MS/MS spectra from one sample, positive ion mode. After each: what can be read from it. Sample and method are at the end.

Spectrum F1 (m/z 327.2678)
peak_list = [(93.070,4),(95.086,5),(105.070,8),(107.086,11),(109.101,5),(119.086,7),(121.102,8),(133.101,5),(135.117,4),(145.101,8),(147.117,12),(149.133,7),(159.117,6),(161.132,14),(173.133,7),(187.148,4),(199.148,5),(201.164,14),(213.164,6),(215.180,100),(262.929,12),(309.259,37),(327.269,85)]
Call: The ion is C23H35O+. May be an in-source fragment. Retention 474 s.
Peak assignments: m/z 327.269 precursor; m/z 309.259 C23H33+ (H2O lost); m/z 215.180 C16H23+; m/z 213.164 C16H21+; m/z 201.164 C15H21+; m/z 199.148 C15H19+; m/z 187.148 C14H19+; m/z 173.133 C13H17+; m/z 161.132 C12H17+; m/z 159.117 C12H15+; m/z 149.133 C11H17+; m/z 147.117 C11H15+; m/z 145.101 C11H13+; m/z 135.117 C10H15+; m/z 133.101 C10H13+; m/z 121.102 C9H13+; m/z 119.086 C9H11+; m/z 109.101 C8H13+; m/z 107.086 C8H11+; m/z 105.070 C8H9+; m/z 95.086 C7H11+; m/z 93.070 C7H9+

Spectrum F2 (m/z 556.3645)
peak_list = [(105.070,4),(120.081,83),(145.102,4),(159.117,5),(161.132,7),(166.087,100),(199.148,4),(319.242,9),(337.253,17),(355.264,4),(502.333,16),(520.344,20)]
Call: Phe-CA, CC(CCC(=O)NC(Cc1ccccc1)C(=O)O)C1CCC2C3C(O)CC4CC(O)CCC4(C)C3CC(O)C12C or a close isomer (C33H49NO6, [M+H]+). Retention 446 s.
Peak assignments: m/z 520.344 C33H46NO4+ (2 H2O lost); m/z 502.333 C33H44NO3+ (3 H2O lost); m/z 355.264 C24H35O2+; m/z 337.253 C24H33O+; m/z 319.242 C24H31+; m/z 199.148 C15H19+; m/z 166.087 C9H12NO2+; m/z 161.132 C12H17+; m/z 159.117 C12H15+; m/z 145.102 C11H13+; m/z 120.081 C8H10N+; m/z 105.070 C8H9+

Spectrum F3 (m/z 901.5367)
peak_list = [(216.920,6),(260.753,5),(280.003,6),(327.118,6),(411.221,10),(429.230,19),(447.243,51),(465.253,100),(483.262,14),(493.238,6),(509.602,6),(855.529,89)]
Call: Unknown. Retention 432 s.

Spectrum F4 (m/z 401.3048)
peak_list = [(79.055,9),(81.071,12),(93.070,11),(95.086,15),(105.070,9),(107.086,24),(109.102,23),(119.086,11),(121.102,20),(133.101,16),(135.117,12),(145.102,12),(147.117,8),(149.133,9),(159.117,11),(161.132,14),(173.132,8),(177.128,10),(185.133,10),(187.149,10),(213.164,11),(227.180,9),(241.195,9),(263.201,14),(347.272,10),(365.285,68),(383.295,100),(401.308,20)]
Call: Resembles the [M+H-2H2O]+ spectrum of Muricholic acid (CC(CCC(=O)O)C1CCC2C3C(O)C(O)C4CC(O)CCC4(C)C3CCC12C, m/z 373.2737); the precursor differs by +C2H4. Ion formula C26H41O3+. The link is tentative. Retention 487 s.
Peak assignments: m/z 401.308 precursor; m/z 383.295 C26H39O2+ (H2O lost); m/z 365.285 C26H37O+ (2 H2O lost); m/z 241.195 C18H25+; m/z 227.180 C17H23+; m/z 213.164 C16H21+; m/z 187.149 C14H19+; m/z 185.133 C14H17+; m/z 177.128 C12H17O+; m/z 173.132 C13H17+; m/z 161.132 C12H17+; m/z 159.117 C12H15+; m/z 149.133 C11H17+; m/z 147.117 C11H15+; m/z 145.102 C11H13+; m/z 135.117 C10H15+; m/z 133.101 C10H13+; m/z 121.102 C9H13+; m/z 119.086 C9H11+; m/z 109.102 C8H13+; m/z 107.086 C8H11+; m/z 105.070 C8H9+; m/z 95.086 C7H11+; m/z 93.070 C7H9+; m/z 81.071 C6H9+

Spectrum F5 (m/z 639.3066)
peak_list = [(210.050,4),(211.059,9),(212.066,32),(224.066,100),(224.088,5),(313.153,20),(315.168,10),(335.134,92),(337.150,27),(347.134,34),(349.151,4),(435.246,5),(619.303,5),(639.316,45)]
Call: Unassigned. Retention 484 s.

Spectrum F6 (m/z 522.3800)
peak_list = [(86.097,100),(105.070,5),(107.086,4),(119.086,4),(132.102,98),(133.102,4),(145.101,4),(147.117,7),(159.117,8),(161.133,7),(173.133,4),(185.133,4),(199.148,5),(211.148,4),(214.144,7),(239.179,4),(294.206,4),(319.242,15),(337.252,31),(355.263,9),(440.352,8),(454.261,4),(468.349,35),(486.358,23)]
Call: Ion C30H52NO6+, likely [M+H]+ of C30H51NO6; structure open. Retention 438 s.
Peak assignments: m/z 486.358 C30H48NO4+ (2 H2O lost); m/z 468.349 C30H46NO3+ (3 H2O lost); m/z 440.352 C29H46NO2+ (CH6O4 lost); m/z 294.206 C17H28NO3+; m/z 239.179 C18H23+; m/z 214.144 C11H20NO3+; m/z 211.148 C16H19+; m/z 199.148 C15H19+; m/z 185.133 C14H17+; m/z 173.133 C13H17+; m/z 161.133 C12H17+; m/z 159.117 C12H15+; m/z 147.117 C11H15+; m/z 145.101 C11H13+; m/z 133.102 C10H13+; m/z 132.102 C6H14NO2+; m/z 119.086 C9H11+; m/z 107.086 C8H11+; m/z 105.070 C8H9+; m/z 86.097 C5H12N+
Chance of each structure for C30H51NO6 [M+H]+: 0.20 CC(C)CC(NC(=O)CCC(C)C1CCC2C3C(O)C(O)C4CC(O)CCC4(C)C3CCC12C)C(=O)O (in silico); 0.03 Ile/Leu-gMCA, CCC(C)C(NC(=O)CCC(C)C1CCC2C3C(O)C(O)C4CC(O)CCC4(C)C3CCC12C)C(=O)O (in silico); 0.77 none of these

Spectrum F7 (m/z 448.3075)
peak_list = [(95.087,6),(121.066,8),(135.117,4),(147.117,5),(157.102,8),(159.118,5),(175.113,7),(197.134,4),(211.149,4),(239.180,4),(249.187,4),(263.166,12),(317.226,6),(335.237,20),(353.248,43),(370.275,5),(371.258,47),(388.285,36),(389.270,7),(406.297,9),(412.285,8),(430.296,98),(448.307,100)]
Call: The ion is C26H42NO5+. Retention 423 s.
Peak assignments: m/z 448.307 precursor; m/z 430.296 C26H40NO4+ (H2O lost); m/z 412.285 C26H38NO3+ (2 H2O lost); m/z 406.297 C24H40NO4+ (C2H2O lost); m/z 389.270 C24H37O4+ (C2H5NO lost); m/z 388.285 C24H38NO3+ (C2H4O2 lost); m/z 371.258 C24H35O3+ (C2H7NO2 lost); m/z 370.275 C24H36NO2+ (C2H6O3 lost); m/z 353.248 C24H33O2+ (C2H9NO3 lost); m/z 335.237 C24H31O+; m/z 317.226 C24H29+; m/z 263.166 C16H23O3+; m/z 239.180 C18H23+; m/z 211.149 C16H19+; m/z 197.134 C15H17+; m/z 175.113 C12H15O+; m/z 159.118 C12H15+; m/z 157.102 C12H13+; m/z 147.117 C11H15+; m/z 135.117 C10H15+; m/z 121.066 C8H9O+; m/z 95.087 C7H11+

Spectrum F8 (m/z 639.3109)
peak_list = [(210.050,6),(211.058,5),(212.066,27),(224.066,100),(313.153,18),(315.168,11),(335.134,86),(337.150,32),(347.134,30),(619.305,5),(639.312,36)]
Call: Not annotated. Retention 478 s.

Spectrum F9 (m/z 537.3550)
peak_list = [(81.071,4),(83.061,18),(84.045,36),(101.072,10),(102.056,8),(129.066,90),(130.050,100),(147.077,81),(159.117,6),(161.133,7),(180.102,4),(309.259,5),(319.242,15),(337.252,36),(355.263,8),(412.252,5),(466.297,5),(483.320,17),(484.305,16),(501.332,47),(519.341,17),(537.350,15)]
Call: Ion C29H49N2O7+, likely [M+H]+ of C29H48N2O7; structure open. Retention 345 s.
Peak assignments: m/z 537.350 precursor; m/z 501.332 C29H45N2O5+ (2 H2O lost); m/z 484.305 C29H42NO5+ (2 H2O + NH3 lost); m/z 483.320 C26H45NO7+•; m/z 466.297 C29H40NO4+ (H9NO3 lost); m/z 355.263 C24H35O2+; m/z 309.259 C23H33+; m/z 180.102 C10H14NO2+; m/z 161.133 C12H17+; m/z 159.117 C12H15+; m/z 147.077 C5H11N2O3+; m/z 130.050 C5H8NO3+; m/z 129.066 C5H9N2O2+; m/z 102.056 C4H8NO2+; m/z 101.072 C4H9N2O+; m/z 84.045 C4H6NO+; m/z 83.061 C4H7N2+; m/z 81.071 C6H9+

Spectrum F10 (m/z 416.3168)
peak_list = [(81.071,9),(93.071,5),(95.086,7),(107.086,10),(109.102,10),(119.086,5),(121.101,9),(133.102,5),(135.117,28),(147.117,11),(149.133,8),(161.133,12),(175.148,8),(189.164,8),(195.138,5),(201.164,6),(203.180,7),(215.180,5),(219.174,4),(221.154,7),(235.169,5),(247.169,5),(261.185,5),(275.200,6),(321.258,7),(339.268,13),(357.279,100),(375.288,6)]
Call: The ion is C26H42NO3+. Retention 484 s.
Peak assignments: m/z 357.279 C24H37O2+ (C2H5NO lost); m/z 339.268 C24H35O+ (C2H7NO2 lost); m/z 321.258 C24H33+ (C2H9NO3 lost); m/z 261.185 C17H25O2+; m/z 247.169 C16H23O2+; m/z 235.169 C15H23O2+; m/z 221.154 C14H21O2+; m/z 219.174 C15H23O+; m/z 215.180 C16H23+; m/z 203.180 C15H23+; m/z 201.164 C15H21+; m/z 195.138 C12H19O2+; m/z 189.164 C14H21+; m/z 175.148 C13H19+; m/z 161.133 C12H17+; m/z 149.133 C11H17+; m/z 147.117 C11H15+; m/z 135.117 C10H15+; m/z 133.102 C10H13+; m/z 121.101 C9H13+; m/z 119.086 C9H11+; m/z 109.102 C8H13+; m/z 107.086 C8H11+; m/z 95.086 C7H11+; m/z 93.071 C7H9+; m/z 81.071 C6H9+

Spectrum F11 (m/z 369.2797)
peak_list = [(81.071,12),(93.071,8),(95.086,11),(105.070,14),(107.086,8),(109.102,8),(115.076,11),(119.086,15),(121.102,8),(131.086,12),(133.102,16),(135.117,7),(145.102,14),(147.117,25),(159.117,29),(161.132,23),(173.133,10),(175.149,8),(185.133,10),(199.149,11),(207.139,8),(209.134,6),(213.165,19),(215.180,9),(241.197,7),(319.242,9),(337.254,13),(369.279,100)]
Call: Ion C25H37O2+, likely [M+H-2H2O]+ of C25H40O4; structure open. Class: Steroids and steroid derivatives. Retention 486 s.
Peak assignments: m/z 369.279 precursor; m/z 337.254 C24H33O+ (CH4O lost); m/z 319.242 C24H31+ (CH6O2 lost); m/z 241.197 C18H25+; m/z 215.180 C16H23+; m/z 213.165 C16H21+; m/z 209.134 C16H17+; m/z 207.139 C13H19O2+; m/z 199.149 C15H19+; m/z 185.133 C14H17+; m/z 175.149 C13H19+; m/z 173.133 C13H17+; m/z 161.132 C12H17+; m/z 159.117 C12H15+; m/z 147.117 C11H15+; m/z 145.102 C11H13+; m/z 135.117 C10H15+; m/z 133.102 C10H13+; m/z 131.086 C10H11+; m/z 121.102 C9H13+; m/z 119.086 C9H11+; m/z 115.076 C6H11O2+; m/z 109.102 C8H13+; m/z 107.086 C8H11+; m/z 105.070 C8H9+; m/z 95.086 C7H11+; m/z 93.071 C7H9+; m/z 81.071 C6H9+

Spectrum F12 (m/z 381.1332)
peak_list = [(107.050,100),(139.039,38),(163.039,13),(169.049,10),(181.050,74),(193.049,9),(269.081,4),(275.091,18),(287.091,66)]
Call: Ion C22H21O6+, likely [M+H]+ of C22H20O6; structure open. Retention 489 s.
Peak assignments: m/z 287.091 C16H15O5+ (C6H6O lost); m/z 275.091 C15H15O5+; m/z 269.081 C16H13O4+; m/z 193.049 C10H9O4+; m/z 181.050 C9H9O4+; m/z 169.049 C8H9O4+; m/z 163.039 C9H7O3+; m/z 139.039 C7H7O3+; m/z 107.050 C7H7O+
Chance of each structure for C22H20O6 [M+H]+: 0.17 O=C(CCc1ccc(O)cc1)c1c(O)cc(O)c(Cc2ccccc2O)c1O (in silico); 0.04 CC(=O)c1c(O)c(Cc2ccccc2O)c(O)c(Cc2ccccc2O)c1O; 0.79 none of these

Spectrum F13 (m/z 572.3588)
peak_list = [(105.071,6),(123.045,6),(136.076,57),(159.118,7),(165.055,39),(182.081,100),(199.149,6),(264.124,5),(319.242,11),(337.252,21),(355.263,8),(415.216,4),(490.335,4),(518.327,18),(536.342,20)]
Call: Ion C33H50NO7+, likely [M+H]+ of C33H49NO7; structure open. Class: Steroids and steroid derivatives. Retention 397 s.
Peak assignments: m/z 518.327 C33H44NO4+ (3 H2O lost); m/z 490.335 C32H44NO3+ (CH6O4 lost); m/z 355.263 C24H35O2+; m/z 337.252 C24H33O+; m/z 319.242 C24H31+; m/z 264.124 C14H18NO4+; m/z 199.149 C15H19+; m/z 182.081 C9H12NO3+; m/z 165.055 C9H9O3+; m/z 159.118 C12H15+; m/z 136.076 C8H10NO+; m/z 123.045 C7H7O2+; m/z 105.071 C8H9+

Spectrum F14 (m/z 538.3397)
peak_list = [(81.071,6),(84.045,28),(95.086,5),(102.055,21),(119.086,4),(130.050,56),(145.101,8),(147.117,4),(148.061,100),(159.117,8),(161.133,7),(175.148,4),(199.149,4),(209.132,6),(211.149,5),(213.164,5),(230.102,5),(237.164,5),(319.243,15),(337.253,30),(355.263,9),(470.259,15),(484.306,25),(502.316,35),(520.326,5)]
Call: Ion C29H48NO8+, likely [M+H]+ of C29H47NO8; structure open. Retention 363 s.
Peak assignments: m/z 520.326 C29H46NO7+ (H2O lost); m/z 502.316 C29H44NO6+ (2 H2O lost); m/z 484.306 C29H42NO5+ (3 H2O lost); m/z 355.263 C24H35O2+; m/z 237.164 C18H21+; m/z 230.102 C10H16NO5+; m/z 213.164 C16H21+; m/z 211.149 C16H19+; m/z 209.132 C16H17+; m/z 199.149 C15H19+; m/z 175.148 C13H19+; m/z 161.133 C12H17+; m/z 159.117 C12H15+; m/z 148.061 C5H10NO4+; m/z 147.117 C11H15+; m/z 145.101 C11H13+; m/z 130.050 C5H8NO3+; m/z 119.086 C9H11+; m/z 102.055 C4H8NO2+; m/z 95.086 C7H11+; m/z 84.045 C4H6NO+; m/z 81.071 C6H9+

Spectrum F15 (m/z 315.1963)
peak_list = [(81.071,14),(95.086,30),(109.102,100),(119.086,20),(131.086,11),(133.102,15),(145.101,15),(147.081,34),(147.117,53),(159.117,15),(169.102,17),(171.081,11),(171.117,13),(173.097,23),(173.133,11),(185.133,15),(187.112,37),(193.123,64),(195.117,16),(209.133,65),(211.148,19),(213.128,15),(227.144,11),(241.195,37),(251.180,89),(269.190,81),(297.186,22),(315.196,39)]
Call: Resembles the [M+H-H2O]+ spectrum of 7-hydroxy-1,4a-dimethyl-9-oxo-7-propan-2-yl-2,3,4,4b,5,6,10,10a-octahydrophenanthrene-1-carboxylic acid (CC(C)C1(O)C=C2C(=O)CC3C(C)(C(=O)O)CCCC3(C)C2CC1, m/z 317.2111); the precursor differs by -H2. Ion formula C20H27O3+. Treat the relationship as a lead only. Retention 374 s.
Peak assignments: m/z 315.196 precursor; m/z 297.186 C20H25O2+ (H2O lost); m/z 269.190 C19H25O+ (CH2O2 lost); m/z 251.180 C19H23+ (CH2O2 + H2O lost); m/z 241.195 C18H25+ (C2H2O3 lost); m/z 227.144 C16H19O+ (C4H8O2 lost); m/z 213.128 C15H17O+; m/z 211.148 C16H19+; m/z 209.133 C16H17+; m/z 195.117 C15H15+; m/z 187.112 C13H15O+; m/z 185.133 C14H17+; m/z 173.133 C13H17+; m/z 173.097 C12H13O+; m/z 171.117 C13H15+; m/z 159.117 C12H15+; m/z 147.117 C11H15+; m/z 147.081 C10H11O+; m/z 145.101 C11H13+; m/z 133.102 C10H13+; m/z 131.086 C10H11+; m/z 119.086 C9H11+; m/z 109.102 C8H13+; m/z 95.086 C7H11+; m/z 81.071 C6H9+

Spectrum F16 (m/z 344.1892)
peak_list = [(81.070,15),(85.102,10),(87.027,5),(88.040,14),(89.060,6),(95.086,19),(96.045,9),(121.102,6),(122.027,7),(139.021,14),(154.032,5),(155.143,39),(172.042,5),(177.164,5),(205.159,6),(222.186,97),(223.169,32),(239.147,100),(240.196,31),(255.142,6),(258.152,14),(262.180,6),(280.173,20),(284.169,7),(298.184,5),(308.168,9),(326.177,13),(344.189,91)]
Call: Ion C17H30NO4S+, likely [M+H]+ of C17H29NO4S; structure open. Class: Carboxylic acids and derivatives. Retention 442 s.
Peak assignments: m/z 344.189 precursor; m/z 308.168 C17H26NO2S+ (2 H2O lost); m/z 298.184 C16H28NO2S+ (CH2O2 lost); m/z 284.169 C15H26NO2S+ (C2H4O2 lost); m/z 280.173 C16H26NOS+ (CH2O2 + H2O lost); m/z 262.180 C16H24NO2+ (CH6O2S lost); m/z 258.152 C13H24NO2S+ (C4H6O2 lost); m/z 255.142 C14H23O2S+ (C3H7NO2 lost); m/z 240.196 C14H26NO2+; m/z 239.147 C14H23OS+; m/z 223.169 C14H23O2+; m/z 222.186 C14H24NO+; m/z 205.159 C14H21O+; m/z 177.164 C13H21+; m/z 172.042 C7H10NO2S+; m/z 155.143 C10H19O+; m/z 154.032 C7H8NOS+; m/z 139.021 C7H7OS+; m/z 122.027 C3H8NO2S+; m/z 121.102 C9H13+; m/z 96.045 C5H6NO+; m/z 95.086 C7H11+; m/z 88.040 C3H6NO2+; m/z 87.027 C4H7S+; m/z 85.102 C6H13+; m/z 81.070 C6H9+

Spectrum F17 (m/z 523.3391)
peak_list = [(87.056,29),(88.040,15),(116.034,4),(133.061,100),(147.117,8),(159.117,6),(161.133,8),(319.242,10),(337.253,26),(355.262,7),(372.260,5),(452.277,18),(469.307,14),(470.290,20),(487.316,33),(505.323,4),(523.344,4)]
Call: Ion C28H47N2O7+, likely [M+H]+ of C28H46N2O7; structure open. Retention 342 s.
Peak assignments: m/z 523.344 precursor; m/z 487.316 C28H43N2O5+ (2 H2O lost); m/z 470.290 C28H40NO5+ (2 H2O + NH3 lost); m/z 469.307 C28H41N2O4+ (3 H2O lost); m/z 452.277 C25H40O7+•; m/z 161.133 C12H17+; m/z 159.117 C12H15+; m/z 147.117 C11H15+; m/z 133.061 C4H9N2O3+; m/z 116.034 C4H6NO3+; m/z 88.040 C3H6NO2+; m/z 87.056 C3H7N2O+

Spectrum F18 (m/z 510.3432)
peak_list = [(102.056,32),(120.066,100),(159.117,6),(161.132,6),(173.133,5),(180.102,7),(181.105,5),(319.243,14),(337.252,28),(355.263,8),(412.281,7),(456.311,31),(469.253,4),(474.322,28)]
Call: Ion C28H48NO7+, likely [M+H]+ of C28H47NO7; structure open. Retention 361 s.
Peak assignments: m/z 474.322 C28H44NO5+ (2 H2O lost); m/z 456.311 C28H42NO4+ (3 H2O lost); m/z 180.102 C10H14NO2+; m/z 173.133 C13H17+; m/z 161.132 C12H17+; m/z 159.117 C12H15+; m/z 120.066 C4H10NO3+; m/z 102.056 C4H8NO2+
Chance of each structure for C28H47NO7 [M+H]+: 0.04 Thr-bMCA, CC(O)C(NC(=O)CCC(C)C1CCC2C3C(O)C(O)C4CC(O)CCC4(C)C3CCC12C)C(=O)O (in silico); 0.03 Thr-CA, CC(O)C(NC(=O)CCC(C)C1CCC2C3C(O)CC4CC(O)CCC4(C)C3CC(O)C12C)C(=O)O; 0.03 CC(CCC(=O)NC(CCO)C(=O)O)C1CCC2C3C(O)C(O)C4CC(O)CCC4(C)C3CCC12C (in silico); 0.90 none of these

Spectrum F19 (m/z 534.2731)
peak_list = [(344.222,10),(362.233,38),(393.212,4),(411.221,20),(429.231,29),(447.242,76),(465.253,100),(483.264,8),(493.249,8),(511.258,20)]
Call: Unknown. Retention 416 s.

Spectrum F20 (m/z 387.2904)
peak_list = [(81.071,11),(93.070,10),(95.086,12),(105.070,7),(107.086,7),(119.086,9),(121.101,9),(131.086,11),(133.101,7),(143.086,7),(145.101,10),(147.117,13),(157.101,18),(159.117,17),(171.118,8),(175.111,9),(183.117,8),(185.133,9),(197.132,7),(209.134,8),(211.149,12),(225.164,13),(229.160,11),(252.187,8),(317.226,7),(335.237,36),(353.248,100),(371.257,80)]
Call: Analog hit: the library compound | CC(CCC(=O)O)C1CCC2C3C(=O)CC4CC(=O)CCC4(C)C3CCC12C | [M+H]+ | delta -1.9793 | +CH2 -O. Formula C25H38O3, [M+H]+. The link is tentative. Retention 418 s.
Peak assignments: m/z 353.248 C24H33O2+ (CH6O lost); m/z 335.237 C24H31O+ (CH8O2 lost); m/z 317.226 C24H29+ (CH10O3 lost); m/z 229.160 C16H21O+; m/z 225.164 C17H21+; m/z 211.149 C16H19+; m/z 197.132 C15H17+; m/z 185.133 C14H17+; m/z 175.111 C12H15O+; m/z 171.118 C13H15+; m/z 159.117 C12H15+; m/z 157.101 C12H13+; m/z 147.117 C11H15+; m/z 145.101 C11H13+; m/z 143.086 C11H11+; m/z 133.101 C10H13+; m/z 131.086 C10H11+; m/z 121.101 C9H13+; m/z 119.086 C9H11+; m/z 107.086 C8H11+; m/z 105.070 C8H9+; m/z 95.086 C7H11+; m/z 93.070 C7H9+; m/z 81.071 C6H9+

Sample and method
Organism or sample type: Mus musculus
MS platform: Q Exactive
Study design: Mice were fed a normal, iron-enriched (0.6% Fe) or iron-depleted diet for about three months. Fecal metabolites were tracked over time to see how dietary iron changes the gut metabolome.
Sample metadata: health: healthy; extract: methanol-water (4:1); time: day 82; material: feces; method: C18 reverse phase, positive ESI, Q Exactive; treatment: iron-deficient diet
Dataset: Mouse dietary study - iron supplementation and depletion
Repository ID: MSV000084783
